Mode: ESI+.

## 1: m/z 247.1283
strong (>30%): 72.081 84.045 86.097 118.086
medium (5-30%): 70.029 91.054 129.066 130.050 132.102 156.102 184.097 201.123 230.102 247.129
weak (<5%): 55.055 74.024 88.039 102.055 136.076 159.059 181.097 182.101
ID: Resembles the [M+H]+ spectrum of gamma-Glutamylleucine (CC(C)CC(NC(=O)CCC(N)C(=O)O)C(=O)O, m/z 261.1445); the precursor differs by -CH2. Likely C10H18N2O5, observed as [M+H]+. Most simply one CH2 fewer (demethylated form or lower homolog), position undetermined. Treat the relationship as a lead only. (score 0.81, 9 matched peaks). Eluted at 33 s.
Assigned peaks: 70.029 = C3H4NO+; 72.081 = C4H10N+; 84.045 = C4H6NO+; 86.097 = C5H12N+; 88.039 = C3H6NO2+; 102.055 = C4H8NO2+; 118.086 = C5H12NO2+; 130.050 = C5H8NO3+; 132.102 = C6H14NO2+; 156.102 = C8H14NO2+ loss of C2H5NO3; 184.097 = C9H14NO3+ loss of CH5NO2; 230.102 = C10H16NO5+ loss of NH3; 247.129 = precursor

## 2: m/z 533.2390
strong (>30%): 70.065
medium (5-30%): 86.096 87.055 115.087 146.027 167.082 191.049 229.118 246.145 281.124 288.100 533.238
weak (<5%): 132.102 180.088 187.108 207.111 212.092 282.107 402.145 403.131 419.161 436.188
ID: C21H37N6O8S+; most likely C21H36N6O8S as [M+H]+. No structure assigned. Confidence 0.99. Eluted at 42 s.
Assigned peaks: 70.065 = C4H8N+; 86.096 = C5H12N+; 87.055 = C3H7N2O+; 115.087 = C5H11N2O+; 146.027 = C5H8NO2S+; 167.082 = C8H11N2O2+; 229.118 = C10H17N2O4+; 246.145 = C10H20N3O4+; 288.100 = C11H18N3O4S+; 533.238 = precursor

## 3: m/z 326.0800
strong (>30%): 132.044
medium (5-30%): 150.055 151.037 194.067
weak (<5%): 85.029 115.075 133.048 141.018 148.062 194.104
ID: No annotation. Eluted at 42 s.

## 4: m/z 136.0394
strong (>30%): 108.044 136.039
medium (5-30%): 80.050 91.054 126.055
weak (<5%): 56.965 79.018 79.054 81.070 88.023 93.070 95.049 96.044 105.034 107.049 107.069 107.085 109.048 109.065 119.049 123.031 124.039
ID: Ion formula C7H6NO2+; adduct and structure open. Confidence 0.98. Eluted at 44 s.
Assigned peaks: 79.018 = C5H3O+ loss of C2H3NO; 80.050 = C5H6N+ loss of C2O2; 108.044 = C6H6NO+ loss of CO; 136.039 = precursor

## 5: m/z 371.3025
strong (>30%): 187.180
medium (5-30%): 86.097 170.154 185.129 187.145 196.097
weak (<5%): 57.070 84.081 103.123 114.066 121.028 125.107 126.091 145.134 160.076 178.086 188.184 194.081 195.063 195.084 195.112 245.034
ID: No confident match or formula. Eluted at 50 s.

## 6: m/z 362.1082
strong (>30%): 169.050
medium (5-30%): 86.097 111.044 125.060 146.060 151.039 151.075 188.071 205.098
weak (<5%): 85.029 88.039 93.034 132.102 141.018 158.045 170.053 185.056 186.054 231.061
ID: Ion formula C14H20NO10+; adduct and structure open. Confidence 0.99. Eluted at 62 s.
Assigned peaks: 111.044 = C6H7O2+; 125.060 = C7H9O2+; 151.039 = C8H7O3+; 151.075 = C9H11O2+; 169.050 = C8H9O4+; 188.071 = C11H10NO2+

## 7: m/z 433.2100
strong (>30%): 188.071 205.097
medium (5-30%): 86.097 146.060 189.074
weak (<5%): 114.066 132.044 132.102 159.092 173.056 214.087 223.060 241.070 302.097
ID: C21H29N4O6+; most likely C21H28N4O6 as [M+H]+. No structure assigned. Confidence 0.96. Eluted at 63 s.
Assigned peaks: 86.097 = C5H12N+; 146.060 = C9H8NO+; 188.071 = C11H10NO2+; 205.097 = C11H13N2O2+

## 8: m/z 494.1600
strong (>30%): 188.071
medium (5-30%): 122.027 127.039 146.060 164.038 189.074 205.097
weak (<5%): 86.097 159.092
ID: No confident match or formula. Eluted at 65 s.

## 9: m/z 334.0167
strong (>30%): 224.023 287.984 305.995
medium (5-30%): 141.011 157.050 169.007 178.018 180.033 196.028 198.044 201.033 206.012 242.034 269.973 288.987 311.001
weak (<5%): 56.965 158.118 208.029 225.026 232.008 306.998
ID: No confident match or formula. Eluted at 73 s.

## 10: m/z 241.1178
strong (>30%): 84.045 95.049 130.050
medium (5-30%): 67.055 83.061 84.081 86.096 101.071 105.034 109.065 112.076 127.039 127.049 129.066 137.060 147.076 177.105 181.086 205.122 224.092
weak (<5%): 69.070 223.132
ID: C11H16N2O4, [M+H]+: CC=CC=CC(=O)NC(CCC(N)=O)C(=O)O or an isomer (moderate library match). Eluted at 80 s.
Assigned peaks: 67.055 = C5H7+; 69.070 = C5H9+; 83.061 = C4H7N2+; 84.045 = C4H6NO+; 95.049 = C6H7O+; 101.071 = C4H9N2O+; 109.065 = C7H9O+; 112.076 = C6H10NO+; 129.066 = C5H9N2O2+; 130.050 = C5H8NO3+; 137.060 = C8H9O2+; 147.076 = C5H11N2O3+ loss of C6H6O; 181.086 = C10H13O3+ loss of CH4N2O; 224.092 = C11H14NO4+ loss of NH3

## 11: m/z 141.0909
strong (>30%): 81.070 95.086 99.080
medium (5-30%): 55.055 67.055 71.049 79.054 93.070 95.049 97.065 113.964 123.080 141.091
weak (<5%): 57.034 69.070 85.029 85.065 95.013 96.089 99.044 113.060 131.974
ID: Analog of FA 9:2; mass difference -14.0157, -CH2. Ion C8H13O2+, neutral C8H12O2. Probably one CH2 fewer (demethylated form or lower homolog); the site is not known. Treat the relationship as a lead only. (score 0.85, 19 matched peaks). Eluted at 82 s.
Assigned peaks: 55.055 = C4H7+ loss of C4H6O2; 57.034 = C3H5O+ loss of C5H8O; 67.055 = C5H7+ loss of C3H6O2; 69.070 = C5H9+ loss of C3H4O2; 71.049 = C4H7O+ loss of C4H6O; 79.054 = C6H7+ loss of C2H6O2; 81.070 = C6H9+ loss of C2H4O2; 85.029 = C4H5O2+ loss of C4H8; 85.065 = C5H9O+ loss of C3H4O; 93.070 = C7H9+ loss of CH4O2; 95.049 = C6H7O+ loss of C2H6O; 95.086 = C7H11+ loss of CH2O2; 97.065 = C6H9O+ loss of C2H4O; 99.044 = C5H7O2+ loss of C3H6; 99.080 = C6H11O+ loss of C2H2O; 113.060 = C6H9O2+ loss of C2H4; 123.080 = C8H11O+ loss of H2O; 141.091 = precursor

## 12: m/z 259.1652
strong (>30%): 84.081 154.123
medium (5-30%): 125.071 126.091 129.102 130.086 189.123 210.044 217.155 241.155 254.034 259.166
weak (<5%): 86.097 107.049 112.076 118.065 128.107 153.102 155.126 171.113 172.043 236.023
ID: C12H23N2O4+; most likely C12H22N2O4 as [M+H]+. No structure assigned. Class: Carboxylic acids and derivatives. Confidence 0.95. Eluted at 84 s.
Ranked candidates for C12H22N2O4 [M+H]+: CCCC(=O)NCCCCC(NC(C)=O)C(=O)O (in silico) 20%; CCCC(=O)NC(CCCCNC(C)=O)C(=O)O (in silico) 4%; not listed 76%
Assigned peaks: 84.081 = C5H10N+; 112.076 = C6H10NO+; 125.071 = C6H9N2O+; 126.091 = C7H12NO+; 129.102 = C6H13N2O+; 130.086 = C6H12NO2+; 154.123 = C9H16NO+; 171.113 = C8H15N2O2+ loss of C4H8O2; 189.123 = C8H17N2O3+ loss of C4H6O; 217.155 = C10H21N2O3+ loss of C2H2O; 241.155 = C12H21N2O3+ loss of H2O; 259.166 = precursor

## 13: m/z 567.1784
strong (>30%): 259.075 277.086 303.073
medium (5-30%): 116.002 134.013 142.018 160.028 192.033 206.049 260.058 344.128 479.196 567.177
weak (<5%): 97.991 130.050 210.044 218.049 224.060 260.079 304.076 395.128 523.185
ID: Unassigned. Eluted at 93 s.

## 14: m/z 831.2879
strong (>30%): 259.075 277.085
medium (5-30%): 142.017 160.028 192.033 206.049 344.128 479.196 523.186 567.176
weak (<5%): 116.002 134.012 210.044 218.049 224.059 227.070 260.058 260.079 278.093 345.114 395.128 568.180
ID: Unassigned. Eluted at 103 s.

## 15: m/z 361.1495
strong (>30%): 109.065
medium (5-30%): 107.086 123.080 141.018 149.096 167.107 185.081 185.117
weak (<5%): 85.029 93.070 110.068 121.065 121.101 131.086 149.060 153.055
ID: C16H25O9+; most likely C16H24O9 as [M+H]+. No structure assigned. Confidence 0.96. Eluted at 108 s.
Assigned peaks: 107.086 = C8H11+; 109.065 = C7H9O+; 121.065 = C8H9O+; 121.101 = C9H13+; 123.080 = C8H11O+; 141.018 = C6H5O4+; 149.096 = C10H13O+; 167.107 = C10H15O2+; 185.081 = C9H13O4+; 185.117 = C10H17O3+

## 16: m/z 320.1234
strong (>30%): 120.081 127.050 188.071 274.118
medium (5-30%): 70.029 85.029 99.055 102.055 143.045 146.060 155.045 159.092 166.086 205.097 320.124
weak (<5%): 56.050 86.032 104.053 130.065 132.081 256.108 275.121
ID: C15H18N3O5+; most likely C15H17N3O5 as [M+H]+. No structure assigned. Confidence 0.88. Eluted at 109 s.
Assigned peaks: 70.029 = C3H4NO+; 85.029 = C4H5O2+; 99.055 = C4H7N2O+; 102.055 = C4H8NO2+; 120.081 = C8H10N+; 127.050 = C5H7N2O2+; 130.065 = C9H8N+; 132.081 = C9H10N+; 143.045 = C5H7N2O3+; 146.060 = C9H8NO+; 155.045 = C6H7N2O3+; 159.092 = C10H11N2+; 166.086 = C9H12NO2+; 188.071 = C11H10NO2+; 205.097 = C11H13N2O2+; 256.108 = C14H14N3O2+ loss of CH2O2 + H2O; 274.118 = C14H16N3O3+ loss of CH2O2; 320.124 = precursor

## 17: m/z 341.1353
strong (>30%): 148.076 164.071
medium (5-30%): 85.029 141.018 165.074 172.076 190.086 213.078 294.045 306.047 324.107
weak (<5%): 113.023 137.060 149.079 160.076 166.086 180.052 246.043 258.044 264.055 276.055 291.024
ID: C15H21N2O7+; most likely C15H17NO7 as [M+NH4]+. No structure assigned. Confidence 0.95. Eluted at 114 s.
Assigned peaks: 85.029 = C4H5O2+; 141.018 = C6H5O4+; 148.076 = C9H10NO+; 164.071 = C9H10NO2+; 166.086 = C9H12NO2+; 172.076 = C11H10NO+; 190.086 = C11H12NO2+; 213.078 = C13H11NO2+•; 324.107 = C15H18NO7+ loss of NH3

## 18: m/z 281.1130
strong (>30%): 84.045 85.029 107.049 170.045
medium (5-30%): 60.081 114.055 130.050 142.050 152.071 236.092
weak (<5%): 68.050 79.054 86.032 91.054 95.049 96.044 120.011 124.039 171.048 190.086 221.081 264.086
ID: C13H17N2O5+; most likely C13H16N2O5 as [M+H]+. No structure assigned. Confidence 0.94. Eluted at 120 s.
Ranked candidates for C13H16N2O5 [M+H]+: 5-amino-5-oxo-2-[(2-phenoxyacetyl)amino]pentanoic acid, NC(=O)CCC(NC(=O)COc1ccccc1)C(=O)O (in silico) 22%; not listed 78%
Assigned peaks: 60.081 = C3H10N+; 79.054 = C6H7+; 84.045 = C4H6NO+; 85.029 = C4H5O2+; 107.049 = C7H7O+; 114.055 = C5H8NO2+; 130.050 = C5H8NO3+; 142.050 = C6H8NO3+; 152.071 = C8H10NO2+; 170.045 = C7H8NO4+; 236.092 = C12H14NO4+ loss of CH3NO

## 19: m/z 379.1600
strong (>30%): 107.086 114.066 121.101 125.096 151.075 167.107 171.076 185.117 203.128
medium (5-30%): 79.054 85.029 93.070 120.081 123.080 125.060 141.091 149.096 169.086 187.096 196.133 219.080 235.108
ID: C16H27O10+; most likely C16H26O10 as [M+H]+. No structure assigned. Confidence 0.92. Eluted at 128 s.
Assigned peaks: 79.054 = C6H7+; 85.029 = C4H5O2+; 93.070 = C7H9+; 107.086 = C8H11+; 121.101 = C9H13+; 123.080 = C8H11O+; 125.060 = C7H9O2+; 125.096 = C8H13O+; 141.091 = C8H13O2+; 149.096 = C10H13O+; 151.075 = C9H11O2+; 167.107 = C10H15O2+; 169.086 = C9H13O3+; 185.117 = C10H17O3+; 187.096 = C9H15O4+; 203.128 = C10H19O4+

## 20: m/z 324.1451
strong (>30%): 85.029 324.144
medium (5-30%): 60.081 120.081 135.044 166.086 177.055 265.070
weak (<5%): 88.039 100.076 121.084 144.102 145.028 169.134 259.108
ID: Ion formula C16H22NO6+; adduct and structure open. Confidence 0.99. Eluted at 128 s.
Assigned peaks: 60.081 = C3H10N+; 85.029 = C4H5O2+; 100.076 = C5H10NO+; 120.081 = C8H10N+; 135.044 = C8H7O2+; 166.086 = C9H12NO2+; 177.055 = C10H9O3+; 265.070 = C13H13O6+ loss of C3H9N; 324.144 = precursor

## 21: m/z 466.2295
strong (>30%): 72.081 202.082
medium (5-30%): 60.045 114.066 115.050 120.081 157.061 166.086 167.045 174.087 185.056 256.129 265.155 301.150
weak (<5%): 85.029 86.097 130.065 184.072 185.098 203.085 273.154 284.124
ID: C21H32N5O7+; most likely C21H31N5O7 as [M+H]+. No structure assigned. Class: Polypeptides. Confidence 0.99. Eluted at 131 s.
Ranked candidates for C21H31N5O7 [M+H]+: CC(C)C(NC(=O)C(CC(N)=O)NC(=O)C(N)CO)C(=O)NC(Cc1ccccc1)C(=O)O (in silico) 22%; not listed 78%
Assigned peaks: 60.045 = C2H6NO+; 72.081 = C4H10N+; 114.066 = C4H8N3O+; 115.050 = C4H7N2O2+; 120.081 = C8H10N+; 157.061 = C6H9N2O3+; 166.086 = C9H12NO2+; 167.045 = C7H7N2O3+; 174.087 = C6H12N3O3+; 185.056 = C7H9N2O4+; 202.082 = C7H12N3O4+; 256.129 = C11H18N3O4+; 265.155 = C14H21N2O3+; 301.150 = C12H21N4O5+

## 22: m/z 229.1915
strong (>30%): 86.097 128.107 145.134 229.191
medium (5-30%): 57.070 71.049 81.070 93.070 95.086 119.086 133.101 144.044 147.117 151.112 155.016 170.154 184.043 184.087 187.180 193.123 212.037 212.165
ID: C12H25N2O2+; most likely C12H24N2O2 as [M+H]+. No structure assigned. Confidence 0.97. Eluted at 132 s.
Ranked candidates for C12H24N2O2 [M+H]+: CCCCC(=O)NCCCCCNC(C)=O (in silico) 9%; CC(=O)NCCCCCNC(=O)CC(C)C (in silico) 6%; not listed 85%
Assigned peaks: 57.070 = C4H9+; 71.049 = C4H7O+; 81.070 = C6H9+; 86.097 = C5H12N+; 93.070 = C7H9+; 95.086 = C7H11+; 119.086 = C9H11+; 128.107 = C7H14NO+; 133.101 = C10H13+ loss of C2H12N2O2; 145.134 = C7H17N2O+ loss of C5H8O; 147.117 = C11H15+ loss of CH10N2O2; 151.112 = C10H15O+ loss of C2H10N2O; 170.154 = C10H20NO+ loss of C2H5NO; 187.180 = C10H23N2O+ loss of C2H2O; 212.165 = C12H22NO2+ loss of NH3; 229.191 = precursor

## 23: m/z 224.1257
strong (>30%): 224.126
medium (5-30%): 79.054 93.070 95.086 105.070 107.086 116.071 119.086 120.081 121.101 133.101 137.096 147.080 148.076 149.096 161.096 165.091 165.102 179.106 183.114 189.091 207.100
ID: Ion formula C10H19NNaO3+; adduct and structure open. This ion alone may not settle the call. Confidence 0.98. Eluted at 138 s.
Assigned peaks: 79.054 = C6H7+; 93.070 = C7H9+; 95.086 = C7H11+; 105.070 = C8H9+; 107.086 = C8H11+; 116.071 = C5H10NO2+; 119.086 = C9H11+; 120.081 = C8H10N+; 121.101 = C9H13+; 133.101 = C10H13+ loss of H6NNaO3; 137.096 = C9H13O+ loss of CH6NNaO2; 147.080 = C10H11O+ loss of H8NNaO2; 149.096 = C10H13O+ loss of H6NNaO2; 165.091 = C10H13O2+ loss of H6NNaO; 207.100 = C10H16NaO3+ loss of NH3; 224.126 = precursor

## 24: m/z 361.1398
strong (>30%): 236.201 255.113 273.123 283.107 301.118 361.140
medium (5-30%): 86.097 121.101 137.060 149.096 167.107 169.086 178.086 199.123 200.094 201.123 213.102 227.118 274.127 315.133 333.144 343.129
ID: C18H21N2O6+; most likely C18H20N2O6 as [M+H]+. No structure assigned. Confidence 0.92. Eluted at 143 s.
Ranked candidates for C18H20N2O6 [M+H]+: CC1=C(CCC(=O)O)C(=Cc2[nH]c(C=O)c(C)c2CCC(=O)O)NC1=O (in silico) 9%; Cc1c(-c2[nH]c(C=O)c(CCC(=O)O)c2C)[nH]c(C=O)c1CCC(=O)O (in silico) 3%; Cc1c(C=O)[nH]c(-c2[nH]c(C=O)c(C)c2CCC(=O)O)c1CCC(=O)O (in silico) 3%; not listed 85%
Assigned peaks: 86.097 = C5H12N+; 121.101 = C9H13+; 137.060 = C8H9O2+; 149.096 = C10H13O+; 167.107 = C10H15O2+; 169.086 = C9H13O3+; 178.086 = C10H12NO2+; 199.123 = C13H15N2+; 213.102 = C13H13N2O+; 227.118 = C14H15N2O+; 255.113 = C15H15N2O2+; 273.123 = C15H17N2O3+ loss of C3H4O3; 283.107 = C16H15N2O3+ loss of C2H6O3; 301.118 = C16H17N2O4+ loss of C2H4O2; 315.133 = C17H19N2O4+ loss of CH2O2; 333.144 = C17H21N2O5+ loss of CO; 343.129 = C18H19N2O5+ loss of H2O; 361.140 = precursor

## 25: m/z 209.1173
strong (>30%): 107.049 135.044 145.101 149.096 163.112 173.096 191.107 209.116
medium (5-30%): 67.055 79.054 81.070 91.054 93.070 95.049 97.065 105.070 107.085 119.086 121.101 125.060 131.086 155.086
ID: Level 3: related to the [M+H]+ ion of 8-[3-oxo-2-[(E)-pent-2-enyl]cyclopenten-1-yl]octanoic acid, CCC=CCC1=C(CCCCCCCC(=O)O)CCC1=O, with -C6H12 (-84.0939 Da). Formula C12H16O3, [M+H]+. Treat the relationship as a lead only. Eluted at 151 s.
Assigned peaks: 79.054 = C6H7+; 81.070 = C6H9+; 91.054 = C7H7+; 93.070 = C7H9+; 95.049 = C6H7O+; 97.065 = C6H9O+; 105.070 = C8H9+; 107.049 = C7H7O+; 107.085 = C8H11+; 119.086 = C9H11+ loss of C3H6O3; 121.101 = C9H13+ loss of C3H4O3; 131.086 = C10H11+ loss of C2H6O3; 135.044 = C8H7O2+ loss of C4H10O; 145.101 = C11H13+ loss of CH2O2 + H2O; 149.096 = C10H13O+ loss of C2H4O2; 155.086 = C12H11+ loss of 3 H2O; 163.112 = C11H15O+ loss of CH2O2; 173.096 = C12H13O+ loss of 2 H2O; 191.107 = C12H15O2+ loss of H2O; 209.116 = precursor

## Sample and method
Source: Homo sapiens
MS platform: Q Exactive
Clinical group: healthy
Material: urine
Method: C18 positive ESI, Q Exactive
Extract: methanol
Data set: Amerindians UrbanizationGradient
Keywords: feces, urine, skin, urban
Repository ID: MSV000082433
